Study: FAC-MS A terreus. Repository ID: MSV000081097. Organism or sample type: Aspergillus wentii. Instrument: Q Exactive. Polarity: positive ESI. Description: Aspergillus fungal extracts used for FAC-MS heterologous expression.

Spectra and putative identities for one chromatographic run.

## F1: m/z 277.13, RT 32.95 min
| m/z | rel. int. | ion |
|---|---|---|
| 105.0184 | 73 | C3H5O4+ |
| 115.0390 | 213 | C5H7O3+ |
| 129.0181 | 193 | C5H5O4+ |
| 133.0493 | 130 | C5H9O4+ |
| 139.0023 | 48 |  |
| 157.0492 | 999 | C7H9O4+ |
| 158.0526 | 61 |  |
[M+H]+, C12H20O7, CCOC(=O)CC(O)(CC(=O)OCC)C(=O)OCC, Triethyl citrate [level 2]

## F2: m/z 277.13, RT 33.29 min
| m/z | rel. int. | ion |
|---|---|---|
| 105.0184 | 67 | C3H5O4+ |
| 115.0390 | 200 | C5H7O3+ |
| 129.0181 | 181 | C5H5O4+ |
| 133.0493 | 129 | C5H9O4+ |
| 139.0023 | 49 |  |
| 157.0492 | 999 | C7H9O4+ |
| 158.0525 | 64 |  |
Putatively Triethyl citrate (C12H20O7, [M+H]+): CCOC(=O)CC(O)(CC(=O)OCC)C(=O)OCC

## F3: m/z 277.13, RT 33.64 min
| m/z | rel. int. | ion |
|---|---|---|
| 105.0184 | 61 | C3H5O4+ |
| 115.0390 | 197 | C5H7O3+ |
| 129.0181 | 181 | C5H5O4+ |
| 133.0493 | 128 | C5H9O4+ |
| 139.0023 | 47 |  |
| 157.0492 | 999 | C7H9O4+ |
| 158.0525 | 66 |  |
Putatively Triethyl citrate (C12H20O7, [M+H]+): CCOC(=O)CC(O)(CC(=O)OCC)C(=O)OCC

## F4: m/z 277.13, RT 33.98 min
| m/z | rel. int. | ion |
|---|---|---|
| 105.0183 | 66 | C3H5O4+ |
| 115.0389 | 202 | C5H7O3+ |
| 129.0180 | 188 | C5H5O4+ |
| 133.0492 | 119 | C5H9O4+ |
| 139.0022 | 48 |  |
| 157.0491 | 999 | C7H9O4+ |
| 158.0524 | 65 |  |
[M+H]+, C12H20O7, CCOC(=O)CC(O)(CC(=O)OCC)C(=O)OCC, Triethyl citrate [level 2]

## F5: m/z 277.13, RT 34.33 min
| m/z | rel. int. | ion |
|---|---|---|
| 105.0184 | 65 | C3H5O4+ |
| 115.0390 | 203 | C5H7O3+ |
| 129.0180 | 181 | C5H5O4+ |
| 133.0493 | 130 | C5H9O4+ |
| 139.0022 | 47 |  |
| 157.0491 | 999 | C7H9O4+ |
| 158.0524 | 62 |  |
[M+H]+ of Triethyl citrate (C12H20O7); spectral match. O=C(CC(O)(CC(=O)OCC)C(=O)OCC)OCC No standard was run, so an isomer is possible.

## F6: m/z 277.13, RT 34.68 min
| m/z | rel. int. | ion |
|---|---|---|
| 105.0183 | 67 | C3H5O4+ |
| 111.0077 | 40 | C5H3O3+ |
| 115.0389 | 207 | C5H7O3+ |
| 129.0180 | 189 | C5H5O4+ |
| 133.0492 | 127 | C5H9O4+ |
| 139.0022 | 50 |  |
| 157.0491 | 999 | C7H9O4+ |
| 158.0524 | 67 |  |
Neutral formula C12H20O7 ([M+H]+); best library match Triethyl citrate, SMILES CCOC(=O)CC(O)(CC(=O)OCC)C(=O)OCC.

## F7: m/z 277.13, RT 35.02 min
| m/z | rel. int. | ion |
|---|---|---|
| 105.0184 | 65 | C3H5O4+ |
| 115.0390 | 203 | C5H7O3+ |
| 129.0181 | 184 | C5H5O4+ |
| 133.0494 | 124 | C5H9O4+ |
| 139.0023 | 49 |  |
| 157.0493 | 999 | C7H9O4+ |
| 158.0526 | 73 |  |
[M+H]+, C12H20O7, C(C)OC(=O)CC(O)(CC(=O)OCC)C(=O)OCC, Triethyl citrate [level 2]

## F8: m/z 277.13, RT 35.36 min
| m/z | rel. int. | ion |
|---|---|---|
| 105.0184 | 68 | C3H5O4+ |
| 111.0078 | 44 | C5H3O3+ |
| 115.0390 | 209 | C5H7O3+ |
| 129.0181 | 184 | C5H5O4+ |
| 133.0493 | 129 | C5H9O4+ |
| 139.0023 | 45 |  |
| 157.0492 | 999 | C7H9O4+ |
| 158.0525 | 65 |  |
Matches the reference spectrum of Triethyl citrate. Formula C12H20O7, ion [M+H]+, structure CCOC(=O)CC(O)(CC(=O)OCC)C(=O)OCC.

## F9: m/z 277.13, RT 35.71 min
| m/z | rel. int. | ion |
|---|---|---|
| 105.0184 | 67 | C3H5O4+ |
| 111.0078 | 42 | C5H3O3+ |
| 115.0390 | 209 | C5H7O3+ |
| 129.0181 | 178 | C5H5O4+ |
| 133.0493 | 128 | C5H9O4+ |
| 139.0023 | 51 |  |
| 157.0492 | 999 | C7H9O4+ |
| 158.0525 | 63 |  |
[M+H]+, C12H20O7, CCOC(=O)CC(O)(CC(=O)OCC)C(=O)OCC, Triethyl citrate [level 2]

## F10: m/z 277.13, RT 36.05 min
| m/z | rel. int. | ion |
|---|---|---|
| 105.0184 | 65 | C3H5O4+ |
| 111.0078 | 45 | C5H3O3+ |
| 115.0390 | 201 | C5H7O3+ |
| 129.0181 | 182 | C5H5O4+ |
| 133.0493 | 126 | C5H9O4+ |
| 139.0023 | 50 |  |
| 157.0493 | 999 | C7H9O4+ |
| 158.0526 | 64 |  |
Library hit: Triethyl citrate; C12H20O7; [M+H]+; CCOC(=O)CC(O)(CC(=O)OCC)C(=O)OCC.

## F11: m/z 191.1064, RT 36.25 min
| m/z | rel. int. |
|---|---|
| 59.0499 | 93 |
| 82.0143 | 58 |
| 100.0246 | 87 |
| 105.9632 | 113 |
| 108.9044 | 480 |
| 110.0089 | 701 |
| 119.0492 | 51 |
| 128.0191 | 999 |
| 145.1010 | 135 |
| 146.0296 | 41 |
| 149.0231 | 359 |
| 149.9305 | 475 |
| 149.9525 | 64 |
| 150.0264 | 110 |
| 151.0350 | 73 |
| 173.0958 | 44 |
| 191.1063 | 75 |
No annotation.

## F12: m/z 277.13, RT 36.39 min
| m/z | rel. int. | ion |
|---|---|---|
| 105.0184 | 68 | C3H5O4+ |
| 111.0078 | 41 | C5H3O3+ |
| 115.0390 | 207 | C5H7O3+ |
| 129.0181 | 182 | C5H5O4+ |
| 133.0494 | 126 | C5H9O4+ |
| 139.0023 | 50 |  |
| 157.0493 | 999 | C7H9O4+ |
| 158.0525 | 67 |  |
[M+H]+, C12H20O7, CCOC(=O)CC(O)(CC(=O)OCC)C(=O)OCC, Triethyl citrate [level 2]
